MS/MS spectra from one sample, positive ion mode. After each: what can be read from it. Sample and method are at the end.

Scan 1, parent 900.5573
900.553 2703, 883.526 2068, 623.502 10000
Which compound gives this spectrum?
C47H83NO13P+; most likely C47H79O13P as [M+NH4]+. No structure assigned. Likely class: Glycerophospholipids. Estimated probability 1.00. Observed at 5.2 min.

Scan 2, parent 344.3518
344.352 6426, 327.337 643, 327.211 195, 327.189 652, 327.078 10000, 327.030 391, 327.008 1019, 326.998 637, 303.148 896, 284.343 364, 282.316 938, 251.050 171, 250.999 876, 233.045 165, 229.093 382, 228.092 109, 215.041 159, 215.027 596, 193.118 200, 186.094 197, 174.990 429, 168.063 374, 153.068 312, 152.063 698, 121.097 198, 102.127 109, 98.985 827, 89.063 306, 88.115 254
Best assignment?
No confident match or formula. Observed at 5.2 min.

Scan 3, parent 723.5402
723.542 10000 precursor, 721.242 66, 664.465 2292 C36H68NNaO6P+ (loss of C3H9N), 540.473 1436
Which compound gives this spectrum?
C39H77N2NaO6P+; most likely C39H77N2O6P as [M+Na]+. No structure assigned. Likely class: Sphingolipids. Estimated probability 0.97. Observed at 5.3 min.

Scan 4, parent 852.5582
852.552 4744 precursor, 835.569 302, 835.528 1201 C43H80O13P+ (loss of NH3), 834.616 188, 834.567 131, 765.445 258, 678.516 246, 575.503 10000 C37H67O4+, 239.243 105, 184.072 261
What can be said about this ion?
Lipid: PI 34:2 (C43H79O13P, [M+NH4]+). Observed at 5.3 min.

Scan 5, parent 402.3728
402.370 2129 precursor, 385.346 900 C27H45O+ (loss of NH3), 385.312 160, 385.242 120, 384.356 651, 367.334 10000 C27H43+ (loss of H2O + NH3), 342.364 1177, 341.355 264, 340.359 301, 311.269 144, 301.150 142, 285.254 865, 283.239 309, 257.225 511 C19H29+ (loss of C8H19NO), 245.223 128, 233.225 140, 231.223 248, 229.191 123, 215.172 120, 213.165 149, 205.197 117, 203.183 384, 201.164 202, 191.178 310, 189.154 224, 179.179 327, 175.144 229, 163.148 169, 161.133 534 C12H17+, 159.116 206, 149.129 311, 147.117 583 C11H15+, 135.118 296, 121.100 146, 81.073 163, 69.073 178
Best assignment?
The ion is C27H48NO+. Likely class: Steroids and steroid derivatives. Estimated probability 1.00. Observed at 5.3 min.

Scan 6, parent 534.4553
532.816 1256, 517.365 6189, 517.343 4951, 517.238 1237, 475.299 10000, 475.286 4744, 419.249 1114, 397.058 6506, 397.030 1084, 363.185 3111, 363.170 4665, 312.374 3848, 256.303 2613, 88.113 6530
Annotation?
No confident match or formula. Observed at 5.3 min.

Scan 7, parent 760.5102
760.513 7827 precursor, 702.573 158, 619.466 136, 575.501 10000 C37H67O4+ (loss of C3H8NO6P), 184.072 414 C5H15NO4P+
Which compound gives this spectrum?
The ion is C40H75NO10P+. Likely class: Glycerophospholipids. Estimated probability 1.00. Observed at 5.3 min.

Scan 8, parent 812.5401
812.536 10000 precursor, 795.553 122, 795.523 434 C44H76O10P+ (loss of NH3), 754.544 554, 754.492 146, 627.521 7246 C37H71O7+ (loss of C7H8NO3P), 626.520 1283, 625.520 565, 623.504 4248, 341.294 129, 340.297 180, 340.280 108, 339.292 187, 313.276 106, 312.358 149
Best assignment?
Fragments are those of a phosphatidylglycerol (or its isomer BMP). Mass fits PG 38:6, C44H75O10P, as [M+NH4]+. Observed at 5.4 min.

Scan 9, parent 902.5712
902.574 2922 precursor, 885.547 1982 C47H82O13P+ (loss of NH3), 625.520 10000, 339.290 477 C21H39O3+
Best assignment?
C47H85NO13P+; most likely C47H81O13P as [M+NH4]+. No structure assigned. Likely class: Glycerophospholipids. Estimated probability 1.00. Observed at 5.4 min.

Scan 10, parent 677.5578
677.556 10000 precursor, 621.366 151, 473.284 254, 417.224 97, 361.156 66, 356.347 82, 312.362 1925 C21H46N+, 259.247 56, 259.229 63, 185.086 94, 184.073 2805 C5H15NO4P+, 124.997 77
Which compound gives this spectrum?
Fragments are those of a sphingomyelin. Mass fits SM 32:0;O2, C37H77N2O6P, as [M+H]+. Observed at 5.4 min.

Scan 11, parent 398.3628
381.393 260, 381.331 2339, 380.451 779, 380.423 4116, 380.394 7250, 380.355 4763 C24H46NO2+ (loss of H2O), 356.353 6764 C22H46NO2+ (loss of C2H2O), 356.332 628, 340.368 736, 338.351 489, 338.336 367, 324.327 2842 C21H42NO+ (loss of C3H6O2), 312.361 235, 310.309 1523 C20H40NO+ (loss of C4H8O2), 296.337 229, 286.239 676 C16H32NO3+ (loss of C8H16), 282.316 10000 C19H40N+ (loss of C5H8O3), 86.063 247, 59.063 2031, 58.066 406 C3H8N+
Best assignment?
The ion is C24H48NO3+. Estimated probability 0.96. Observed at 5.5 min.

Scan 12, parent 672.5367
672.540 7065 precursor, 655.474 119, 655.454 317, 654.532 10000 C38H72NO7+ (loss of H2O), 510.502 385, 492.476 4158 C32H62NO2+ (loss of C6H12O6), 474.482 303, 474.459 794, 462.484 266, 394.405 184, 394.310 676, 326.392 363, 314.366 219, 313.373 110, 312.379 219, 312.359 273, 309.255 163, 282.274 772, 264.271 3286 C18H34N+, 236.233 143
Best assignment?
[M+H]+ of HexCer 18:1;O2/14:0, C38H73NO8 (rule-based lipid annotation). Double-bond positions are not determined. Observed at 5.5 min.

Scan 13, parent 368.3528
368.352 10000 precursor, 326.342 4646 C21H44NO+ (loss of C2H2O), 324.325 208, 312.326 326, 308.332 1035 C21H42N+ (loss of C2H4O2), 298.309 170, 282.315 8384 C19H40N+ (loss of C4H6O2), 70.067 155
What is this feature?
The ion is C23H46NO2+. Estimated probability 0.98. Observed at 5.5 min.

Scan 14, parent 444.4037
427.376 10000 C26H51O4+ (loss of NH3), 426.032 397, 409.357 278, 386.404 162, 355.380 104, 315.252 2152 C18H35O4+ (loss of C8H19N), 313.366 146, 300.326 476 C19H42NO+ (loss of C7H12O3), 297.252 1559, 269.216 315, 203.122 562, 185.116 7236 C10H17O3+, 149.095 101, 139.112 1066 C9H15O+, 121.100 483, 113.096 321, 93.066 106, 71.087 139, 57.074 156
What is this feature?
The ion is C26H54NO4+. Likely class: Fatty Acyls. Estimated probability 1.00. Observed at 5.5 min.

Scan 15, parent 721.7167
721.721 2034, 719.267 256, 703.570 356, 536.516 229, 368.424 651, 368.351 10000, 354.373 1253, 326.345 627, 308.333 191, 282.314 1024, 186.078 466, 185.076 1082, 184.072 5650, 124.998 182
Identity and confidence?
No annotation. Observed at 5.6 min.

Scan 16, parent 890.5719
890.569 2515 precursor, 873.542 1980, 613.518 10000 C40H69O4+, 327.288 454 C20H39O3+
What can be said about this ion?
C46H85NO13P+; most likely C46H81O13P as [M+NH4]+. No structure assigned. Likely class: Glycerophospholipids. Estimated probability 0.99. Observed at 5.6 min.

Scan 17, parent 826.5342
826.532 10000 precursor, 809.616 66, 809.569 663, 791.555 98, 767.460 1217 C43H69NaO8P+ (loss of C3H9N), 746.593 63, 741.538 246, 729.597 230, 711.626 214, 711.596 660, 643.463 926, 641.520 153, 637.532 183, 637.501 146, 621.489 93, 584.553 101, 549.544 147 C40H69+, 548.386 288, 531.529 93, 475.299 1525 C28H44O4P+, 419.236 295, 363.177 71, 339.294 77, 296.342 92, 296.325 158, 265.276 87, 264.260 53, 184.076 66 C12H10NO+
Identity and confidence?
C46H78NNaO8P+; most likely C46H78NO8P as [M+Na]+. No structure assigned. Likely class: Glycerophospholipids. Estimated probability 0.91. Observed at 5.6 min.

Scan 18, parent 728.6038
726.204 291, 711.493 216, 710.586 10000, 599.509 1919, 599.471 629, 566.556 322, 566.536 643, 565.463 129, 548.565 769, 548.538 2893 C36H70NO2+ (loss of C6H12O6), 532.559 281, 532.531 249, 530.519 1841 C32H68NO4+ (loss of C10H14O4), 518.543 246, 518.531 308, 450.366 393, 391.306 107, 391.275 107, 390.279 267, 339.293 398, 338.379 629 C23H48N+, 338.369 437, 338.342 298, 313.268 287, 298.329 140, 264.269 3253 C18H34N+, 252.277 172, 236.239 125, 185.088 110, 184.072 1490
What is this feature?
HexCer 18:1;O2/18:0, C42H81NO8, [M+H]+; hexosylceramide by its class-specific fragments. Observed at 5.7 min.

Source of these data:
Organism or sample type: Mus musculus
Strain: C57BL/6
Treatment: high-fat diet plus streptozotocin
Time: 16 weeks of age
Material: dorsal root ganglia
Title: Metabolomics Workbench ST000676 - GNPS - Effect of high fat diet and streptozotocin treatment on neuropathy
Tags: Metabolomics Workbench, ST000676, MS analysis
